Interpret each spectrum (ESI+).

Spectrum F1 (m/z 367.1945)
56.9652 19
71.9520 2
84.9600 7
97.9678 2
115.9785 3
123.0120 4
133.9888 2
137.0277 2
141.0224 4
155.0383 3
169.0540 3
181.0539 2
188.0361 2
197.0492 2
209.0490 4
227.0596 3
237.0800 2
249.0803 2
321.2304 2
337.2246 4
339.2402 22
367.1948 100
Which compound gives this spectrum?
No confident match or formula. RT 586 s. CE 40.

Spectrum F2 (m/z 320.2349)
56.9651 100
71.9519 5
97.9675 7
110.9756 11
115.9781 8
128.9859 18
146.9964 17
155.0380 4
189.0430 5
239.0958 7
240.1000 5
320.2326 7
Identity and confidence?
Not annotated. RT 587 s. CE 40.

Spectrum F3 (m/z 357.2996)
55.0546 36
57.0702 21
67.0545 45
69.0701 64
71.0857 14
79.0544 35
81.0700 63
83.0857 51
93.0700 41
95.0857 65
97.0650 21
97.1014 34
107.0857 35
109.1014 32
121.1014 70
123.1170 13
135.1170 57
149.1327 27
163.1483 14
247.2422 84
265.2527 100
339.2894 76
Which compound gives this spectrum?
[M+H]+ of MG 18:1, C21H40O4. Estimated probability 0.98. RT 589 s. CE 40.
Peak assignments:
  55.0546 C4H7+
  57.0702 C4H9+
  67.0545 C5H7+
  69.0701 C5H9+
  71.0857 C5H11+
  79.0544 C6H7+
  81.0700 C6H9+
  83.0857 C6H11+
  93.0700 C7H9+
  95.0857 C7H11+
  97.0650 C6H9O+
  97.1014 C7H13+
  107.0857 C8H11+
  109.1014 C8H13+
  121.1014 C9H13+
  123.1170 C9H15+
  135.1170 C10H15+
  149.1327 C11H17+
  163.1483 C12H19+
  247.2422 C18H31+
  265.2527 C18H33O+
  339.2894 C21H39O3+

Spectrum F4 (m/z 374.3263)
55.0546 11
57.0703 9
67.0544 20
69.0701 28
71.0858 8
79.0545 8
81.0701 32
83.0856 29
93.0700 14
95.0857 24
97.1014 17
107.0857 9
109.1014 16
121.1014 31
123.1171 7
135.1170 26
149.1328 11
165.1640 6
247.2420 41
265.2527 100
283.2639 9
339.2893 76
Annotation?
Tentative: MG 18:1 (C21H40O4, [M+NH4]+). Class: monoacylglycerol. RT 589 s. CE 40.
Peak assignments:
  71.0858 C5H11+
  79.0545 C6H7+
  81.0701 C6H9+
  83.0856 C6H11+
  93.0700 C7H9+
  95.0857 C7H11+
  97.1014 C7H13+
  107.0857 C8H11+
  109.1014 C8H13+
  121.1014 C9H13+
  123.1171 C9H15+
  135.1170 C10H15+
  149.1328 C11H17+
  165.1640 C12H21+
  247.2420 C18H31+
  265.2527 C18H33O+
  339.2893 C21H39O3+

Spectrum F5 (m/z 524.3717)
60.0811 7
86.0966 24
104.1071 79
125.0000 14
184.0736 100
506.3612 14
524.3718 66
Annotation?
[M+H]+ of LPC 18:0, C26H54NO7P (rule-based lipid annotation). RT 589 s. CE 40.
Peak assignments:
  60.0811 C3H10N+
  86.0966 C5H12N+
  104.1071 C5H14NO+
  125.0000 C2H6O4P+
  184.0736 C5H15NO4P+
  506.3612 C26H53NO6P+
  524.3718 C26H55NO7P+ precursor

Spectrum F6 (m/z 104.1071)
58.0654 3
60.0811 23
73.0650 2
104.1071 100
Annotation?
The ion is C5H14NO+. Likely class: Organonitrogen compounds. Possibly formed in the source. Estimated probability 1.00. RT 592 s. CE 40.
Peak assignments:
  58.0654 C3H8N+
  60.0811 C3H10N+
  73.0650 C4H9O+
  104.1071 C5H14NO+ precursor

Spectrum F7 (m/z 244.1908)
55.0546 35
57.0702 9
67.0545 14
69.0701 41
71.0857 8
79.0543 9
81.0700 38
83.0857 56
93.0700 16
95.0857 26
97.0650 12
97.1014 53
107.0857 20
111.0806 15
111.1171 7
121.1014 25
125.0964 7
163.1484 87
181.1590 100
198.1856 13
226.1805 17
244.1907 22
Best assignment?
Ion C13H26NO3+, likely [M+H]+ of C13H25NO3; structure open. Likely class: Fatty Acyls. Estimated probability 0.91. RT 594 s. CE 40.
Structure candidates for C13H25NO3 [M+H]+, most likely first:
  13% 13-amino-13-oxotridecanoic acid, NC(=O)CCCCCCCCCCCC(=O)O (in silico)
  87% none of these
Peak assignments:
  55.0546 C4H7+
  57.0702 C4H9+
  67.0545 C5H7+
  69.0701 C5H9+
  71.0857 C5H11+
  79.0543 C6H7+
  81.0700 C6H9+
  83.0857 C6H11+
  93.0700 C7H9+
  95.0857 C7H11+
  97.0650 C6H9O+
  97.1014 C7H13+
  107.0857 C8H11+
  111.0806 C7H11O+
  111.1171 C8H15+
  121.1014 C9H13+
  125.0964 C8H13O+
  163.1484 C12H19+
  181.1590 C12H21O+
  198.1856 C12H24NO+
  226.1805 C13H24NO2+
  244.1907 C13H26NO3+ precursor

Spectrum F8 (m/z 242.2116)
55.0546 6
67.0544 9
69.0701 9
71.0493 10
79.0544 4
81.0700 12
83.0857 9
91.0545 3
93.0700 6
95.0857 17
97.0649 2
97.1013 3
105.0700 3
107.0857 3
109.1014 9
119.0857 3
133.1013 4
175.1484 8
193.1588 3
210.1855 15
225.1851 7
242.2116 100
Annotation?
The ion is C14H28NO2+. Estimated probability 1.00. RT 594 s. CE 40.
Peak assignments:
  55.0546 C4H7+
  67.0544 C5H7+
  69.0701 C5H9+
  71.0493 C4H7O+
  79.0544 C6H7+
  81.0700 C6H9+
  83.0857 C6H11+
  91.0545 C7H7+
  93.0700 C7H9+
  95.0857 C7H11+
  97.0649 C6H9O+
  97.1013 C7H13+
  105.0700 C8H9+
  107.0857 C8H11+
  109.1014 C8H13+
  119.0857 C9H11+
  133.1013 C10H13+
  175.1484 C13H19+
  193.1588 C13H21O+
  210.1855 C13H24NO+
  225.1851 C14H25O2+
  242.2116 C14H28NO2+ precursor

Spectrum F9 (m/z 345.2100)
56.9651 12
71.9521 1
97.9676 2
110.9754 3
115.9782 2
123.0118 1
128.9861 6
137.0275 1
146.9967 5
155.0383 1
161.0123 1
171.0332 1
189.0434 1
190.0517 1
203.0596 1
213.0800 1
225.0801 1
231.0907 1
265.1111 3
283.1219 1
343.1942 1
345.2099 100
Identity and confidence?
Unknown. RT 595 s. CE 40.

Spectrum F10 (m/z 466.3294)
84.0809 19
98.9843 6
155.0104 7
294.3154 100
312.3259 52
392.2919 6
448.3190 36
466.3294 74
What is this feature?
Ion C23H49NO6P+, likely [M+H]+ of C23H48NO6P; structure open. Likely class: Glycerophospholipids. Estimated probability 0.97. RT 598 s. CE 40.
Peak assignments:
  84.0809 C5H10N+
  98.9843 H4O4P+
  155.0104 C3H8O5P+
  294.3154 C20H40N+
  312.3259 C20H42NO+
  392.2919 C20H43NO4P+
  448.3190 C23H47NO5P+
  466.3294 C23H49NO6P+ precursor

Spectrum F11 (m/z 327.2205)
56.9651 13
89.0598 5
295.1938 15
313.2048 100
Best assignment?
Unknown. RT 599 s. CE 40.

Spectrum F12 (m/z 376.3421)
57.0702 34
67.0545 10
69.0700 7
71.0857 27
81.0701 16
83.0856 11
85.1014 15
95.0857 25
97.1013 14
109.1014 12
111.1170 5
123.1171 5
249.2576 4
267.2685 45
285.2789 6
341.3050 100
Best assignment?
C21H42O4, [M+NH4]+: MG 18:0 or an isomer (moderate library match). Class: monoacylglycerol. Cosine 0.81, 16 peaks. RT 603 s. CE 40.
Peak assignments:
  71.0857 C5H11+
  81.0701 C6H9+
  83.0856 C6H11+
  85.1014 C6H13+
  95.0857 C7H11+
  97.1013 C7H13+
  109.1014 C8H13+
  111.1170 C8H15+
  123.1171 C9H15+
  249.2576 C18H33+
  267.2685 C18H35O+
  285.2789 C18H37O2+
  341.3050 C21H41O3+

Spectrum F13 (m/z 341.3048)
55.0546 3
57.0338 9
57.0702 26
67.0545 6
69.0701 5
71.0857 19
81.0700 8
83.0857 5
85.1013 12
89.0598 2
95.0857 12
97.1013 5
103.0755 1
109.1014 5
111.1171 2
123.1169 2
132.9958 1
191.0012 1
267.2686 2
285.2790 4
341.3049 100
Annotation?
The ion is C21H41O3+. Likely class: Glycerolipids. Estimated probability 1.00. Possibly an in-source product of F12. RT 603 s. CE 40.
Peak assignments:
  55.0546 C4H7+
  57.0338 C3H5O+
  57.0702 C4H9+
  67.0545 C5H7+
  69.0701 C5H9+
  71.0857 C5H11+
  81.0700 C6H9+
  83.0857 C6H11+
  85.1013 C6H13+
  95.0857 C7H11+
  97.1013 C7H13+
  103.0755 C5H11O2+
  109.1014 C8H13+
  111.1171 C8H15+
  123.1169 C9H15+
  267.2686 C18H35O+
  285.2790 C18H37O2+
  341.3049 C21H41O3+ precursor

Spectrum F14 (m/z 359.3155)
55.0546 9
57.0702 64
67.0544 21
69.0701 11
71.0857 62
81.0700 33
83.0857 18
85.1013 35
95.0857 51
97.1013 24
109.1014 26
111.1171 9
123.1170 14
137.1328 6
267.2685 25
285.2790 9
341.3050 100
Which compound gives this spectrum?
MG 18:0, C21H42O4, [M+H]+ (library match). (monoacylglycerol). RT 604 s. CE 40.
Peak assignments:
  55.0546 C4H7+
  57.0702 C4H9+
  67.0544 C5H7+
  69.0701 C5H9+
  71.0857 C5H11+
  81.0700 C6H9+
  83.0857 C6H11+
  85.1013 C6H13+
  95.0857 C7H11+
  97.1013 C7H13+
  109.1014 C8H13+
  111.1171 C8H15+
  123.1170 C9H15+
  137.1328 C10H17+
  267.2685 C18H35O+
  285.2790 C18H37O2+
  341.3050 C21H41O3+

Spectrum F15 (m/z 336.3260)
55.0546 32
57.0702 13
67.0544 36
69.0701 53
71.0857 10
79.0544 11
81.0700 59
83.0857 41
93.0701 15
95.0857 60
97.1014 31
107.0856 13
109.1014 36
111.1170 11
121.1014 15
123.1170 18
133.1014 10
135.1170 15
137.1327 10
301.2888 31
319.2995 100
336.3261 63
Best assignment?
The ion is C22H42NO+. Estimated probability 0.99. RT 606 s. CE 40.
Peak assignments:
  55.0546 C4H7+
  57.0702 C4H9+
  67.0544 C5H7+
  69.0701 C5H9+
  71.0857 C5H11+
  79.0544 C6H7+
  81.0700 C6H9+
  83.0857 C6H11+
  93.0701 C7H9+
  95.0857 C7H11+
  97.1014 C7H13+
  107.0856 C8H11+
  109.1014 C8H13+
  111.1170 C8H15+
  121.1014 C9H13+
  123.1170 C9H15+
  133.1014 C10H13+
  135.1170 C10H15+
  137.1327 C10H17+
  301.2888 C22H37+
  319.2995 C22H39O+
  336.3261 C22H42NO+ precursor

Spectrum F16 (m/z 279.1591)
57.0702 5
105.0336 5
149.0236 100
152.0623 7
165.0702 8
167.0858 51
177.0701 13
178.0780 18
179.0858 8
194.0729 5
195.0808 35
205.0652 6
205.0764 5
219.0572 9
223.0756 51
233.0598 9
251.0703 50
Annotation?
The ion is C16H23O4+. Estimated probability 1.00. RT 608 s. CE 40.
Structure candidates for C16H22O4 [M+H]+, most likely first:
  28% Diisobutyl phthalate, CC(C)COC(=O)c1ccccc1C(=O)OCC(C)C
  14% Dibutyl phthalate, CCCCOC(=O)c1ccccc1C(=O)OCCCC
  5% Octyl hydrogen phthalate, CCCCCCCCOC(=O)c1ccccc1C(=O)O
  4% 2-Methyl butyl propyl phthalate, CCCOC(=O)c1ccccc1C(=O)OCC(C)CC
  49% none of these
Peak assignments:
  57.0702 C4H9+
  105.0336 C7H5O+
  149.0236 C8H5O3+
  165.0702 C13H9+
  167.0858 C13H11+
  177.0701 C14H9+
  178.0780 C14H10+•
  179.0858 C14H11+
  195.0808 C14H11O+

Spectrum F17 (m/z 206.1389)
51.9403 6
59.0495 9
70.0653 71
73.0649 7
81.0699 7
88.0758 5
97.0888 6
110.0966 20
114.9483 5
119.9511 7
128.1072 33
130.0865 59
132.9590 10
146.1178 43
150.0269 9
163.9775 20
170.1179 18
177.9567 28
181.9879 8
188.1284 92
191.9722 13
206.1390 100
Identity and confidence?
Ion C9H20NO4+, likely [M+H]+ of C9H19NO4; structure open. Likely class: Carboxylic acids and derivatives. Estimated probability 0.97. RT 608 s. CE 40.
Peak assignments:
  59.0495 C3H7O+
  70.0653 C4H8N+
  73.0649 C4H9O+
  81.0699 C6H9+
  88.0758 C4H10NO+
  110.0966 C7H12N+
  128.1072 C7H14NO+
  130.0865 C6H12NO2+
  146.1178 C7H16NO2+
  170.1179 C9H16NO2+
  188.1284 C9H18NO3+
  206.1390 C9H20NO4+ precursor

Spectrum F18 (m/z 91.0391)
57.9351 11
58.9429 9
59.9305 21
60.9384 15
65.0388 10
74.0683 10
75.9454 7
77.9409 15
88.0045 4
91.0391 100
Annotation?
Not annotated. RT 610 s. CE 40.

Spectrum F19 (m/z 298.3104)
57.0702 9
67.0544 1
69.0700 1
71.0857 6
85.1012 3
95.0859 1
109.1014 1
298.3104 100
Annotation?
The ion is C19H40NO+. Estimated probability 1.00. RT 614 s. CE 40.
Peak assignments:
  57.0702 C4H9+
  67.0544 C5H7+
  69.0700 C5H9+
  71.0857 C5H11+
  85.1012 C6H13+
  95.0859 C7H11+
  109.1014 C8H13+
  298.3104 C19H40NO+ precursor

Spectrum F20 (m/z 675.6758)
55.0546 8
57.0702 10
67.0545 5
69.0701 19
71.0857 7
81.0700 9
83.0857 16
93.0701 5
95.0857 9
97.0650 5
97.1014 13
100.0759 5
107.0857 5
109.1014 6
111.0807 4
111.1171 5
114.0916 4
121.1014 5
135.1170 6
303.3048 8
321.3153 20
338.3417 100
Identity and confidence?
The ion is C44H87N2O2+. Likely class: Fatty Acyls. Estimated probability 0.99. RT 619 s. CE 40.
Peak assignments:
  55.0546 C4H7+
  57.0702 C4H9+
  67.0545 C5H7+
  69.0701 C5H9+
  71.0857 C5H11+
  81.0700 C6H9+
  83.0857 C6H11+
  93.0701 C7H9+
  95.0857 C7H11+
  97.0650 C6H9O+
  97.1014 C7H13+
  100.0759 C5H10NO+
  107.0857 C8H11+
  109.1014 C8H13+
  111.0807 C7H11O+
  111.1171 C8H15+
  114.0916 C6H12NO+
  121.1014 C9H13+
  135.1170 C10H15+
  303.3048 C22H39+
  321.3153 C22H41O+
  338.3417 C22H44NO+

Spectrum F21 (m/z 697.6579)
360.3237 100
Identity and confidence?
The ion is C44H86N2NaO2+. Another ion of the same compound would help confirm this. Estimated probability 0.97. RT 619 s. CE 40.
Peak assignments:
  360.3237 C22H43NNaO+

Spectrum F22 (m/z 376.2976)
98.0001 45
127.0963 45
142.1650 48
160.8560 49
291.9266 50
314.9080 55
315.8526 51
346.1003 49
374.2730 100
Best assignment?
Unknown. RT 620 s. CE 40.

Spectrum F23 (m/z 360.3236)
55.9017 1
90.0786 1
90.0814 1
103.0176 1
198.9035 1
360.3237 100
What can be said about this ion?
Unknown. RT 624 s. CE 40.

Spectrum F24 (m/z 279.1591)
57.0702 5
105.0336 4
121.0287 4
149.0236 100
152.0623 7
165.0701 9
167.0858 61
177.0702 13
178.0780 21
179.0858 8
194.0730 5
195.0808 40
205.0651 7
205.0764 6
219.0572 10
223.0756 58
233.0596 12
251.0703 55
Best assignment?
The ion is C16H23O4+. Likely class: Benzene and substituted derivatives. Estimated probability 0.99. RT 637 s. CE 40.
Structure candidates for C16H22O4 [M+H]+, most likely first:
  17% Dibutyl phthalate, CCCCOC(=O)c1ccccc1C(=O)OCCCC
  8% Diisobutyl phthalate, CC(C)COC(=O)c1ccccc1C(=O)OCC(C)C
  4% 2-Methyl butyl propyl phthalate, CCCOC(=O)c1ccccc1C(=O)OCC(C)CC
  71% none of these
Peak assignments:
  57.0702 C4H9+
  105.0336 C7H5O+
  121.0287 C7H5O2+
  149.0236 C8H5O3+
  165.0701 C13H9+
  167.0858 C13H11+
  177.0702 C14H9+
  178.0780 C14H10+•
  179.0858 C14H11+
  195.0808 C14H11O+

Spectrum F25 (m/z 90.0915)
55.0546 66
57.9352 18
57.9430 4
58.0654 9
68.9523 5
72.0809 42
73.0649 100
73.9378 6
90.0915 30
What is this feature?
The ion is C4H12NO+. Estimated probability 1.00. RT 639 s. CE 40.
Structure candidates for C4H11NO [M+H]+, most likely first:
  12% 4-Amino-1-butanol, NCCCCO
  88% none of these
Peak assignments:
  55.0546 C4H7+
  58.0654 C3H8N+
  72.0809 C4H10N+
  73.0649 C4H9O+
  90.0915 C4H12NO+ precursor

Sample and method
Source: Mus musculus
Mass spectrometer: Thermo Q Exactive HF hybrid Orbitrap
Sample: method: positive mode, BEH C18; time: 2 days; genotype: wild type; material: brown adipose tissue; treatment: room temperature control 23 C
Dataset: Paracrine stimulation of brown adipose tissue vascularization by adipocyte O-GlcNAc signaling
